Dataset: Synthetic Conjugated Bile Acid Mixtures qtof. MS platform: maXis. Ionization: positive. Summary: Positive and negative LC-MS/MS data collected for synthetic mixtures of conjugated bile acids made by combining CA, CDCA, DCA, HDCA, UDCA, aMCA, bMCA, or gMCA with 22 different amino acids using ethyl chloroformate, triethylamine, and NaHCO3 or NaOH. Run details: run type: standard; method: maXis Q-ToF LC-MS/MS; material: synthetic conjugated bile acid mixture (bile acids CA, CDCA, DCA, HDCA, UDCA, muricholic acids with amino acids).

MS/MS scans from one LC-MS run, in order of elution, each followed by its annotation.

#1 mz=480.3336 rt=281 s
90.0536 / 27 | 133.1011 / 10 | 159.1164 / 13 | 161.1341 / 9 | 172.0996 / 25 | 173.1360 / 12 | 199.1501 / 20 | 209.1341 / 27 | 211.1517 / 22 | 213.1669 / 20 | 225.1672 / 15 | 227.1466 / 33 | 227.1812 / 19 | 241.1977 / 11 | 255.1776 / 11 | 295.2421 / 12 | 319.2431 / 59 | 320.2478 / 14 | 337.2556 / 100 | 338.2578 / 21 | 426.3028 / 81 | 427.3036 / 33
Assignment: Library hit: Ala-CA; C27H45NO6; [M+H]+; CC(NC(=O)CCC(C)C1CCC2C3C(O)CC4CC(O)CCC4(C)C3CC(O)C12C)C(=O)O. A positional isomer or stereoisomer could give the same spectrum.
Peak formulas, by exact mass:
  133.1011 C10H13+
  161.1341 C12H17+
  172.0996 C8H14NO3+ (piece *C(C)CCC(=O)NC(C)C(=O)O)
  199.1501 C15H19+
  209.1341 C16H17+
  213.1669 C16H21+
  225.1672 C17H21+
  227.1466 C16H19O+
  227.1812 C17H23+
  241.1977 C18H25+
  255.1776 C18H23O+
  319.2431 C24H31+ (C3H15NO6 lost)
  337.2556 C24H33O+ (C3H13NO5 lost)
  426.3028 C27H40NO3+ (3 H2O lost)

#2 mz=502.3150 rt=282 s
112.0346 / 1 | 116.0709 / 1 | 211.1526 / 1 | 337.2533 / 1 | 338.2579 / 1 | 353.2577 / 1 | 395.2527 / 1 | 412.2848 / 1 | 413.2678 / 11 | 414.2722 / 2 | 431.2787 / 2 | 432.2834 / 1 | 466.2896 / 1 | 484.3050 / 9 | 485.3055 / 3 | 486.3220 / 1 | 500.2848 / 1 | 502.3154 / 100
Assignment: [M+Na]+ of C27H45NO6. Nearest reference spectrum Ala-CA, CC(NC(=O)CCC(C)C1CCC2C3C(O)CC4CC(O)CCC4(C)C3CC(O)C12C)C(=O)O; the fit is partial, so an isomer is as likely. Could also be Cholylsarcosine (CC(CCC(=O)N(C)CC(=O)O)C1CCC2C3C(O)CC4CC(O)CCC4(C)C3CC(O)C12C).
Peak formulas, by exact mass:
  413.2678 C24H38NaO4+ (C3H7NO2 lost)
  484.3050 C27H43NNaO5+ (H2O lost)
  502.3154 C27H45NNaO6+ (precursor)

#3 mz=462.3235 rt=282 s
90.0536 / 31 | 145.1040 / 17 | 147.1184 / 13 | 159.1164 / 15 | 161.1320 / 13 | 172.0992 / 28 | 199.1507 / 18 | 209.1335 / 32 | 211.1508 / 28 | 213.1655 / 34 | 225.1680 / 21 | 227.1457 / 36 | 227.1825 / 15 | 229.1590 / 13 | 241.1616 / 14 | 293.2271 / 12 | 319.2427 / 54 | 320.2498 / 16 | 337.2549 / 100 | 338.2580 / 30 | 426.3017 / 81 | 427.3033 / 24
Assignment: The ion is C27H44NO5+. Likely class: Steroids and steroid derivatives. Confidence 1.00.
Peak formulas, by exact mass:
  147.1184 C11H15+
  172.0992 C8H14NO3+
  199.1507 C15H19+
  209.1335 C16H17+
  211.1508 C16H19+
  213.1655 C16H21+
  227.1457 C16H19O+
  227.1825 C17H23+
  229.1590 C16H21O+
  241.1616 C17H21O+
  319.2427 C24H31+ (C3H13NO5 lost)
  337.2549 C24H33O+ (C3H11NO4 lost)
  426.3017 C27H40NO3+ (2 H2O lost)

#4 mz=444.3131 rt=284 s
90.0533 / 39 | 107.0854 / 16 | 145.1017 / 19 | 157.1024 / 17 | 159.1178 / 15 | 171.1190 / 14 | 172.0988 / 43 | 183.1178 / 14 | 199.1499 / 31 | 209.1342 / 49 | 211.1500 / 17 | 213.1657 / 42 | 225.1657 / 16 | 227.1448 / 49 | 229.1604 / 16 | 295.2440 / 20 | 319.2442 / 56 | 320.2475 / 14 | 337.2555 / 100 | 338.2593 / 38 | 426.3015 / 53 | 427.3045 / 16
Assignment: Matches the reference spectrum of Ala-CA. Formula C27H45NO6, ion [M+H-2H2O]+, structure CC(NC(=O)CCC(C)C1CCC2C3C(O)CC4CC(O)CCC4(C)C3CC(O)C12C)C(=O)O. Isomers are not excluded.
Peak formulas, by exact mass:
  107.0854 C8H11+
  145.1017 C11H13+
  157.1024 C12H13+
  159.1178 C12H15+
  171.1190 C13H15+
  172.0988 C8H14NO3+ (piece *C(C)CCC(=O)NC(C)C(=O)O)
  183.1178 C14H15+
  199.1499 C15H19+
  209.1342 C16H17+
  211.1500 C16H19+
  213.1657 C16H21+
  225.1657 C17H21+
  227.1448 C16H19O+
  229.1604 C16H21O+
  295.2440 C22H31+ (C5H11NO4 lost)
  319.2442 C24H31+ (C3H11NO4 lost)
  337.2555 C24H33O+ (C3H9NO3 lost)
  426.3015 C27H40NO3+ (H2O lost)

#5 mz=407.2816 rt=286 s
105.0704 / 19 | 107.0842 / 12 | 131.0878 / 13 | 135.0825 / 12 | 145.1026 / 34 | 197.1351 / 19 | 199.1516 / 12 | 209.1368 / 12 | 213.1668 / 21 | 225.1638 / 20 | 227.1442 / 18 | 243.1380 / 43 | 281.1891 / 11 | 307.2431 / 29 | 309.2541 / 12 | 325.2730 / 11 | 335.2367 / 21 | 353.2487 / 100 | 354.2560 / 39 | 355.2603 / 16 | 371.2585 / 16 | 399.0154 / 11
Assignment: The ion is C24H39O5+. Likely class: Steroids and steroid derivatives. Confidence 0.97.
Chance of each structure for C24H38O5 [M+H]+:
  3-alpha-7-beta-12-keto, CC(CCC(=O)O)C1CCC2C3C(O)CC4CC(O)CCC4(C)C3CC(=O)C12C (11%)
  CC(CCC(=O)O)C1CCC2C3C(=CC(O)C12C)C1(C)CCC(O)CC1CC3O (3%)
  CC(CCC(=O)O)C1CCC2C3CCC4CC(O)CCC4(C)C3C(O)C(=O)C12C (3%)
  something else (83%)
Peak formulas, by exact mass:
  105.0704 C8H9+
  131.0878 C10H11+
  135.0825 C9H11O+
  145.1026 C11H13+
  197.1351 C15H17+
  213.1668 C16H21+ (C8H18O5 lost)
  307.2431 C23H31+ (CH8O5 lost)
  335.2367 C24H31O+ (H8O4 lost)
  353.2487 C24H33O2+ (3 H2O lost)
  371.2585 C24H35O3+ (2 H2O lost)

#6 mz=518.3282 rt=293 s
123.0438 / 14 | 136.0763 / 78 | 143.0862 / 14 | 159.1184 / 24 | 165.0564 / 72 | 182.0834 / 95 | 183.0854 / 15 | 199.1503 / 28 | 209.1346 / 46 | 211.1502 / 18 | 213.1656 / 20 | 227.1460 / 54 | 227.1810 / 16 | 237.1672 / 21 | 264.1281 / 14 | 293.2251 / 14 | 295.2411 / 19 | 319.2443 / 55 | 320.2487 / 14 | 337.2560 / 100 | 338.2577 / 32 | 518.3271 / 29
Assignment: Level 3: related to the [M+H-2H2O]+ ion of Tyr-CA, CC(CCC(=O)NC(Cc1ccc(O)cc1)C(=O)O)C1CCC2C3C(O)CC4CC(O)CCC4(C)C3CC(O)C12C, with -H2O (-18.0106 Da). Ion formula C33H44NO4+. The scaffold is a hypothesis.
Peak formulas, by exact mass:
  123.0438 C7H7O2+
  136.0763 C8H10NO+
  143.0862 C11H11+
  159.1184 C12H15+
  165.0564 C9H9O3+
  182.0834 C9H12NO3+
  199.1503 C15H19+
  209.1346 C16H17+
  211.1502 C16H19+
  213.1656 C16H21+
  227.1460 C16H19O+
  227.1810 C17H23+
  237.1672 C18H21+
  319.2443 C24H31+ (C9H13NO4 lost)
  337.2560 C24H33O+ (C9H11NO3 lost)
  518.3271 C33H44NO4+ (precursor)

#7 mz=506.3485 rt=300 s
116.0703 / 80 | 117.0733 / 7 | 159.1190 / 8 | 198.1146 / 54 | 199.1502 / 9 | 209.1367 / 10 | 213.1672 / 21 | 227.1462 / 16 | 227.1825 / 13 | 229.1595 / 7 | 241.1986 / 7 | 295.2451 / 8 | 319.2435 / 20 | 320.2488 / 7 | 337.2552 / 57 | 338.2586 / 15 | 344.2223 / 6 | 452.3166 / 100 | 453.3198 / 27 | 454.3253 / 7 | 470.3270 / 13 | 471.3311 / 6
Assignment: Pro-CA, C29H47NO6, [M+H]+, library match (level 2). SMILES CC(CCC(=O)N1CCCC1C(=O)O)C1CCC2C3C(O)CC4CC(O)CCC4(C)C3CC(O)C12C.
Peak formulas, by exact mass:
  116.0703 C5H10NO2+ (piece *N1CCCC1C(=O)O)
  159.1190 C12H15+
  198.1146 C10H16NO3+ (piece *C(C)CCC(=O)N1CCCC1C(=O)O)
  199.1502 C15H19+
  213.1672 C16H21+
  227.1462 C16H19O+
  227.1825 C17H23+
  229.1595 C16H21O+
  241.1986 C18H25+
  295.2451 C22H31+
  470.3270 C29H44NO4+ (2 H2O lost)

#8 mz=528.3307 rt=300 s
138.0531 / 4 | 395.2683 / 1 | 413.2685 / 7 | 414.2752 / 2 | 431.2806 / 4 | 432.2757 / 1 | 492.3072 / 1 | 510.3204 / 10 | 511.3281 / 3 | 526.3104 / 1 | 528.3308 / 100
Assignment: C29H47NNaO6+; most likely C29H47NO6 as [M+Na]+. No structure assigned. Likely class: Steroids and steroid derivatives. Confidence 1.00.
Peak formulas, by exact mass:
  138.0531 C5H9NNaO2+
  510.3204 C29H45NNaO5+ (H2O lost)
  528.3308 C29H47NNaO6+ (precursor)

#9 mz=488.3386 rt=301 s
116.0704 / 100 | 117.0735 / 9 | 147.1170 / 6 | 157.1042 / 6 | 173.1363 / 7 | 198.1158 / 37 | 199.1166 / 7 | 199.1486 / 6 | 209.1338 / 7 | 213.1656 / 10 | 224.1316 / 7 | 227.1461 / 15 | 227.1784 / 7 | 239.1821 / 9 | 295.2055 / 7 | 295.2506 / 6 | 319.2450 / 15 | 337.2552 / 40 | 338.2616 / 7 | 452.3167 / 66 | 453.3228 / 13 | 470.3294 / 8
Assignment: The ion is C29H46NO5+. Likely class: Steroids and steroid derivatives. Confidence 0.99.
Peak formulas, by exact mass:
  116.0704 C5H10NO2+
  147.1170 C11H15+
  199.1486 C15H19+
  209.1338 C16H17+
  213.1656 C16H21+
  224.1316 C12H18NO3+
  227.1461 C16H19O+
  239.1821 C18H23+
  295.2055 C21H27O+ (C8H19NO4 lost)
  337.2552 C24H33O+ (C5H13NO4 lost)
  452.3167 C29H42NO3+ (2 H2O lost)
  470.3294 C29H44NO4+ (H2O lost)

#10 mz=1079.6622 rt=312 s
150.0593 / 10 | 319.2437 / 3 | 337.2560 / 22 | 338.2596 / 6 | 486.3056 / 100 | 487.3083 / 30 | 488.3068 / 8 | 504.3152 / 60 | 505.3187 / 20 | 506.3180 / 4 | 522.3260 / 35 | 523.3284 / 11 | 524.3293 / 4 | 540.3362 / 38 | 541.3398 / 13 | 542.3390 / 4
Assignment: The ion is C58H99N2O12S2+. Likely class: Steroids and steroid derivatives. Confidence 0.97.
Peak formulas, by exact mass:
  150.0593 C5H12NO2S+

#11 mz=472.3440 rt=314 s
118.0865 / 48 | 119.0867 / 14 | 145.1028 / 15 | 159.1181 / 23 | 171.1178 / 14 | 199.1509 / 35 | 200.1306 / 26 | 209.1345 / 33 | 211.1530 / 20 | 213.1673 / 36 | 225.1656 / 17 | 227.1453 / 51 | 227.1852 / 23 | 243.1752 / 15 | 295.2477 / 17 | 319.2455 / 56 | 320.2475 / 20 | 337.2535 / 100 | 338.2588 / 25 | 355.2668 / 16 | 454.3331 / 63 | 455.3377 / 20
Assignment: The ion is C29H46NO4+. Likely class: Steroids and steroid derivatives. Confidence 1.00.
Peak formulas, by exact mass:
  118.0865 C5H12NO2+
  119.0867 C9H11+
  145.1028 C11H13+
  159.1181 C12H15+
  171.1178 C13H15+
  199.1509 C15H19+
  200.1306 C10H18NO3+
  209.1345 C16H17+
  213.1673 C16H21+
  225.1656 C17H21+
  227.1453 C16H19O+
  243.1752 C17H23O+
  337.2535 C24H33O+ (C5H13NO3 lost)
  355.2668 C24H35O2+ (C5H11NO2 lost)
  454.3331 C29H44NO3+ (H2O lost)

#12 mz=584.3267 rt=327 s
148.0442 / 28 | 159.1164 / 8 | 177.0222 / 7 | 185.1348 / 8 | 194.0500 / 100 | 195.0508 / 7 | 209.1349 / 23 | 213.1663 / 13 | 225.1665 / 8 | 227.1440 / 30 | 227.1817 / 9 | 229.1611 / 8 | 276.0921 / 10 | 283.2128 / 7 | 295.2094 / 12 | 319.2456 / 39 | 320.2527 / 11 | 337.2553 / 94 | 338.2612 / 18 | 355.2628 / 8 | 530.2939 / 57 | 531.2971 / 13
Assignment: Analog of Met-CA (CSCCC(NC(=O)CCC(C)C1CCC2C3C(O)CC4CC(O)CCC4(C)C3CC(O)C12C)C(=O)O); mass difference +43.9898, +CO2. Formula C30H49NO8S, [M+H]+. Likely change: a carboxyl group added.
Peak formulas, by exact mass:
  148.0442 C5H10NO2S+
  177.0222 C6H9O4S+
  185.1348 C14H17+
  194.0500 C6H12NO4S+
  209.1349 C16H17+
  213.1663 C16H21+
  225.1665 C17H21+
  227.1440 C16H19O+
  227.1817 C17H23+
  229.1611 C16H21O+
  276.0921 C11H18NO5S+
  337.2553 C24H33O+
  355.2628 C24H35O2+

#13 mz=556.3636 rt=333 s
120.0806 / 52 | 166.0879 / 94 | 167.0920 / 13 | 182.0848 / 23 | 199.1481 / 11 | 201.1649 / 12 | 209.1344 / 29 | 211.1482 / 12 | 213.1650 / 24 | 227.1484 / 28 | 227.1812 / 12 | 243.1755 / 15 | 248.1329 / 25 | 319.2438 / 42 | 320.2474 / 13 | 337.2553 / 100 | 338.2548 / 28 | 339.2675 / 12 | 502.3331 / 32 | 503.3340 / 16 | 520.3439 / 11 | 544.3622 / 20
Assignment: Level 3: C33H49NO6 | [M+H]+ | Phe-CA or isomer | c1cccc(CC(NC(=O)CCC(C)C2CCC3C4C(O)CC5CC(O)CCC5(C)C4CC(O)C23C)C(=O)O)c1.
Peak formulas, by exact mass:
  120.0806 C8H10N+
  166.0879 C9H12NO2+
  199.1481 C15H19+
  201.1649 C15H21+
  209.1344 C16H17+
  211.1482 C16H19+
  213.1650 C16H21+
  227.1812 C17H23+
  243.1755 C17H23O+
  319.2438 C24H31+
  337.2553 C24H33O+
  338.2548 C16H36NO6+
  502.3331 C33H44NO3+ (3 H2O lost)
  520.3439 C33H46NO4+ (2 H2O lost)

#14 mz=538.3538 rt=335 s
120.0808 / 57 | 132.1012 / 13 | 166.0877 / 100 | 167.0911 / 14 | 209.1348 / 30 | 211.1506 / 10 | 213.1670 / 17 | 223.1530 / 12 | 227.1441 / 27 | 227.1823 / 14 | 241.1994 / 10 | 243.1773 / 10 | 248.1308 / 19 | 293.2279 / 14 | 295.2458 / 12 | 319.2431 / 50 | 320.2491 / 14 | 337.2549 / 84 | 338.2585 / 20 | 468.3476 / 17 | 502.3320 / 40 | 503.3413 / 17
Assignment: The ion is C33H48NO5+. Likely class: Steroids and steroid derivatives. Confidence 1.00.
Chance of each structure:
  Phe-CA, CC(CCC(=O)NC(Cc1ccccc1)C(=O)O)C1CCC2C3C(O)CC4CC(O)CCC4(C)C3CC(O)C12C as [M+H-H2O]+ (30%)
  7-oxophenylalaninolithocholic acid, CC(CCC(=O)NC(Cc1ccccc1)C(=O)O)C1CCC2C3C(=O)CC4CC(O)CCC4(C)C3CCC12C as [M+H]+ (7%)
  CC(CCC(=O)NC(Cc1ccccc1)C(=O)O)C1CCC2=C3CCC4CC(O)CCC4(C)C3CC(O)C21C as [M+H]+ (in silico) (4%)
  something else (59%)
Peak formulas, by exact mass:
  120.0808 C8H10N+
  166.0877 C9H12NO2+
  209.1348 C16H17+
  211.1506 C16H19+
  213.1670 C16H21+
  227.1441 C16H19O+
  227.1823 C17H23+
  243.1773 C17H23O+
  248.1308 C14H18NO3+
  293.2279 C22H29+
  295.2458 C22H31+
  319.2431 C24H31+
  337.2549 C24H33O+
  468.3476 C30H46NO3+ (C3H2O2 lost)
  502.3320 C33H44NO3+ (2 H2O lost)

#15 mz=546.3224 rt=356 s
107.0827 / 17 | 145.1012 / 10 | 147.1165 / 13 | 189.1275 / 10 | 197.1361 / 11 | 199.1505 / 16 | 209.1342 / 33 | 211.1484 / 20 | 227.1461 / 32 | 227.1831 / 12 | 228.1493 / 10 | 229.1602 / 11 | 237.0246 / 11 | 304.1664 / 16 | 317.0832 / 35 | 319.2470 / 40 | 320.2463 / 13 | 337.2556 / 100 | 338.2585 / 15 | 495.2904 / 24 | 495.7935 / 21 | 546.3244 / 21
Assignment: [M+K]+ of Val-CA (C29H49NO6); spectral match. CC(C)C(NC(=O)CCC(C)C1CCC2C3C(O)CC4CC(O)CCC4(C)C3CC(O)C12C)C(=O)O.
Peak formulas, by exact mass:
  145.1012 C11H13+
  147.1165 C11H15+
  189.1275 C13H17O+
  199.1505 C15H19+
  209.1342 C16H17+
  227.1461 C16H19O+
  227.1831 C17H23+
  229.1602 C16H21O+
  317.0832 C15H18KO5+
  320.2463 C16H34NO5+
  337.2556 C19H38KO2+
  546.3244 C29H49KNO6+ (precursor)

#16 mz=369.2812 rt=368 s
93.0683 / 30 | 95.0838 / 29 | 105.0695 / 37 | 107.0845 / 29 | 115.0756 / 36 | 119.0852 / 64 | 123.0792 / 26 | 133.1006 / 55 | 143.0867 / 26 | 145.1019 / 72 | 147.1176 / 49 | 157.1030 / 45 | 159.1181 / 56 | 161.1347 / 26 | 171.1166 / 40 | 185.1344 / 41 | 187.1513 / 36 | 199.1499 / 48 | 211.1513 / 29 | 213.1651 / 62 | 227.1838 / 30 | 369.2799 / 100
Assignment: The ion is C25H37O2+. Likely class: Steroids and steroid derivatives. Confidence 1.00.
Peak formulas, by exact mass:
  105.0695 C8H9+
  115.0756 C6H11O2+
  119.0852 C9H11+
  143.0867 C11H11+
  145.1019 C11H13+
  147.1176 C11H15+
  157.1030 C12H13+
  159.1181 C12H15+
  161.1347 C12H17+
  171.1166 C13H15+ (C12H22O2 lost)
  185.1344 C14H17+ (C11H20O2 lost)
  199.1499 C15H19+ (C10H18O2 lost)
  211.1513 C16H19+ (C9H18O2 lost)
  213.1651 C16H21+ (C9H16O2 lost)
  369.2799 C25H37O2+ (precursor)

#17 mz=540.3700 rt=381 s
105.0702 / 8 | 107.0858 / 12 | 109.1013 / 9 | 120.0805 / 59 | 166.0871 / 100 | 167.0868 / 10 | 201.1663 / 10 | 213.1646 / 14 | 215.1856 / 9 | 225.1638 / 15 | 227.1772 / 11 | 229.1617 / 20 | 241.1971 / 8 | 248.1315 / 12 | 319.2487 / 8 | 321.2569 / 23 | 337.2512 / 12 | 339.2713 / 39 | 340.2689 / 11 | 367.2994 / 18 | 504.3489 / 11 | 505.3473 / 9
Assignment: Tentative: Phe-DCA (C33H49NO5, [M+H]+), CC(CCC(=O)NC(Cc1ccccc1)C(=O)O)C1CCC2C3CCC4CC(O)CCC4(C)C3CC(O)C12C, or a close isomer. The isomer Phenylalanine conjugated chenodeoxycholic acid (CC(CCC(=O)NC(Cc1ccccc1)C(=O)O)C1CCC2C3C(O)CC4CC(O)CCC4(C)C3CCC12C) fits about as well.
Peak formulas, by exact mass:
  105.0702 C8H9+
  107.0858 C8H11+
  109.1013 C8H13+
  120.0805 C8H10N+
  166.0871 C9H12NO2+
  167.0868 C13H11+
  201.1663 C15H21+
  213.1646 C16H21+
  225.1638 C17H21+
  229.1617 C16H21O+
  241.1971 C18H25+
  248.1315 C14H18NO3+
  339.2713 C24H35O+
  340.2689 C23H34NO+
  504.3489 C33H46NO3+ (2 H2O lost)

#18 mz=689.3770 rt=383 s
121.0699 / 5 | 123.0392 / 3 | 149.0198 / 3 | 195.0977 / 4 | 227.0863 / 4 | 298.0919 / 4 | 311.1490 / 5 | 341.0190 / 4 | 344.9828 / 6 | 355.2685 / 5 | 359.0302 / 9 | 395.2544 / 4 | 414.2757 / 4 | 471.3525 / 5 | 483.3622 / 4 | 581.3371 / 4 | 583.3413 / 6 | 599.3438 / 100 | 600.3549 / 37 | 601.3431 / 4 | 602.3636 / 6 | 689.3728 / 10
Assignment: Unassigned.

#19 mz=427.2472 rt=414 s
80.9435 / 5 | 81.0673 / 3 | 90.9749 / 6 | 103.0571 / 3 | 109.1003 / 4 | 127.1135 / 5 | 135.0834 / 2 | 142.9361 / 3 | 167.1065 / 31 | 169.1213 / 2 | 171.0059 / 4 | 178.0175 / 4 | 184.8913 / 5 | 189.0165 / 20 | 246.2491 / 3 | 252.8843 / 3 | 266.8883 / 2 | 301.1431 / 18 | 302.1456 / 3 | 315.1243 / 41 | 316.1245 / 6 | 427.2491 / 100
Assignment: C24H36NaO5+; most likely C24H36O5 as [M+Na]+. No structure assigned. Likely class: Benzene and substituted derivatives. Confidence 0.91.
Chance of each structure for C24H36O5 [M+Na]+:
  CCCCC(CC)COC(=O)c1ccccc1C(=O)OCC(CC)CCC(C)=O (in silico) (8%)
  2-O-octanoyl 1-O-octyl benzene-1,2-dicarboxylate, CCCCCCCCOC(=O)c1ccccc1C(=O)OC(=O)CCCCCCC (5%)
  something else (87%)
Peak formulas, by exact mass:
  127.1135 C8H15O+
  169.1213 C8H18NaO2+
  189.0165 C8H6NaO4+
  315.1243 C16H20NaO5+ (C8H16 lost)
  427.2491 C24H36NaO5+ (precursor)
